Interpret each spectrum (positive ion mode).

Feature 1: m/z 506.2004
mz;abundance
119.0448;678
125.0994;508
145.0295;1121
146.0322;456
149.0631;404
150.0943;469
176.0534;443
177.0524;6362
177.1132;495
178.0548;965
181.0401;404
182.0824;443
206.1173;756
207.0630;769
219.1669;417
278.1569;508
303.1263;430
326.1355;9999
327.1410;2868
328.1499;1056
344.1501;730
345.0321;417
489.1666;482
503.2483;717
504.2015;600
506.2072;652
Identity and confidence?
Likely formula C25H31NO10 ([M+H]+, ion C25H32NO10+). Observed at 2.4 min.
Fragment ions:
328.1499: C19H22NO4+
326.1355: C19H20NO4+
303.1263: C10H23O10+
278.1569: C12H24NO6+
207.0630: C11H11O4+
206.1173: C12H16NO2+
177.0524: C10H9O3+
176.0534: C6H10NO5+

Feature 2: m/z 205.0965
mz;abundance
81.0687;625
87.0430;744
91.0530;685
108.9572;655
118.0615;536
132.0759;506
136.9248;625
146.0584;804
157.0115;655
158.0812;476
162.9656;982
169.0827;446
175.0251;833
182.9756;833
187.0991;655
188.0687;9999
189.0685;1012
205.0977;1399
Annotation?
Likely formula C11H12N2O2 ([M+H]+, ion C11H13N2O2+). Observed at 0.7 min.
Fragment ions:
205.0977: C11H13N2O2+ precursor
188.0687: C11H10NO2+ (loss of NH3)
146.0584: C9H8NO+ (loss of C2H5NO)
91.0530: C7H7+
87.0430: C4H7O2+
81.0687: C6H9+

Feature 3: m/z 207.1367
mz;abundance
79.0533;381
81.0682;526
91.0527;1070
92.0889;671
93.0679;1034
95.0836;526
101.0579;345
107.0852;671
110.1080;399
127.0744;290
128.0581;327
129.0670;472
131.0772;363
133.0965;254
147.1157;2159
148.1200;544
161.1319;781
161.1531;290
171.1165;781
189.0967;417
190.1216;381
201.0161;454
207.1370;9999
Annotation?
Composition C13H19O2+; not identified further. Observed at 5.1 min.
Fragment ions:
207.1370: C13H19O2+ precursor
171.1165: C13H15+ (loss of 2 H2O)
161.1319: C12H17+ (loss of CH2O2)
147.1157: C11H15+ (loss of C2H4O2)
127.0744: C7H11O2+ (loss of C6H8)
107.0852: C8H11+
101.0579: C5H9O2+
95.0836: C7H11+
91.0527: C7H7+
81.0682: C6H9+
79.0533: C6H7+

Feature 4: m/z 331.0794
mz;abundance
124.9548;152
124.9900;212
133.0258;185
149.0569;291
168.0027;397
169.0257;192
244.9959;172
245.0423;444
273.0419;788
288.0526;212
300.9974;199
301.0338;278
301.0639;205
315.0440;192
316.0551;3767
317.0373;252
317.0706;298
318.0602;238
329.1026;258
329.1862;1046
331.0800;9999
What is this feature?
Composition C17H15O7+; not identified further. Observed at 4.2 min.
Fragment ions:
331.0800: C17H15O7+ precursor
316.0551: C16H12O7+•
301.0338: C15H9O7+ (loss of C2H6)
245.0423: C13H9O5+ (loss of C4H6O2)

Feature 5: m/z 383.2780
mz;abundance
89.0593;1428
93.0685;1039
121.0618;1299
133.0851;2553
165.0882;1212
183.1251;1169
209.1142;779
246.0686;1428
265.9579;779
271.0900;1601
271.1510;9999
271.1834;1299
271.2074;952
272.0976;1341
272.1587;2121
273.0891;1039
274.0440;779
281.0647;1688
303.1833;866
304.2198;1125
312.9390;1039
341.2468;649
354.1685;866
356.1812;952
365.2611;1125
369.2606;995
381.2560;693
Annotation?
Composition C22H39O5+; not identified further. Observed at 7.9 min.
Fragment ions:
369.2606: C21H37O5+ (loss of CH2)
271.1510: C14H23O5+
209.1142: C12H17O3+
93.0685: C7H9+

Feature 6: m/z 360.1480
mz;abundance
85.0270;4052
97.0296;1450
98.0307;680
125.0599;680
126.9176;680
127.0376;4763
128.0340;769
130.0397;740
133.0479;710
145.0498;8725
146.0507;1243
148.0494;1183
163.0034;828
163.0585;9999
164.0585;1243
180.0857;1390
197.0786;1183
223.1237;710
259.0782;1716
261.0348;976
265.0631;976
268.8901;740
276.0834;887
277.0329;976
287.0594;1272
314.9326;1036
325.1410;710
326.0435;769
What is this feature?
Composition C12H26NO11+; not identified further. Observed at 0.3 min.
Fragment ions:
287.0594: C8H15O11+ (loss of C4H11N)
259.0782: C11H15O7+
197.0786: C10H13O4+
180.0857: C6H14NO5+
163.0585: C6H11O5+
133.0479: C5H9O4+
127.0376: C6H7O3+
125.0599: C7H9O2+
85.0270: C4H5O2+

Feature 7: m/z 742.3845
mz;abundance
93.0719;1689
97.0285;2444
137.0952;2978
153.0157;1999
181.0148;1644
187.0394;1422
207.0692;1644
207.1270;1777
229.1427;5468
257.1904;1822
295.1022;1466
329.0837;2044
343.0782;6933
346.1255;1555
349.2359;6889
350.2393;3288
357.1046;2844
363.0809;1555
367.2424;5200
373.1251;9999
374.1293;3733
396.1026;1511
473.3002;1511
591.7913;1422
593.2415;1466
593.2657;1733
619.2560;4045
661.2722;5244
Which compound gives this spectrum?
Formula C41H49F2N7O4 ([M+H]+), rings plus double bonds: 20. No structure assigned. Observed at 4.5 min.
Fragment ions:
619.2560: C38H35F2N3O3+•
295.1022: C18H13F2N2+
257.1904: C15H26FO2+
207.1270: C12H16FN2+

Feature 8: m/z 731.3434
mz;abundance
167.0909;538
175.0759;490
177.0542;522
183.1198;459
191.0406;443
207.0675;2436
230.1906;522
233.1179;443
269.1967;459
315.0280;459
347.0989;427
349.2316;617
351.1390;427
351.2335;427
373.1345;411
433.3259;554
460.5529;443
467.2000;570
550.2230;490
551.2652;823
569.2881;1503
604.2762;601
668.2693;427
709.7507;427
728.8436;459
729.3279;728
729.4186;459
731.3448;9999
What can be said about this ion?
Formula C38H44F2N8O5 ([M+H]+), rings plus double bonds: 20. No structure assigned. Observed at 4.2 min.
Fragment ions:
731.3448: C38H45F2N8O5+ precursor
668.2693: C36H36F2N7O4+ (loss of C2H9NO)
230.1906: C13H25FNO+
175.0759: C8H12FO3+

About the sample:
Source: Citrus sinensis
Mass spectrometer: maXis 4G
Study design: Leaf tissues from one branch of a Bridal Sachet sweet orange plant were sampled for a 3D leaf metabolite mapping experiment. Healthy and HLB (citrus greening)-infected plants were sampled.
Extract: ethanol (100%)
Material: leaf
Study: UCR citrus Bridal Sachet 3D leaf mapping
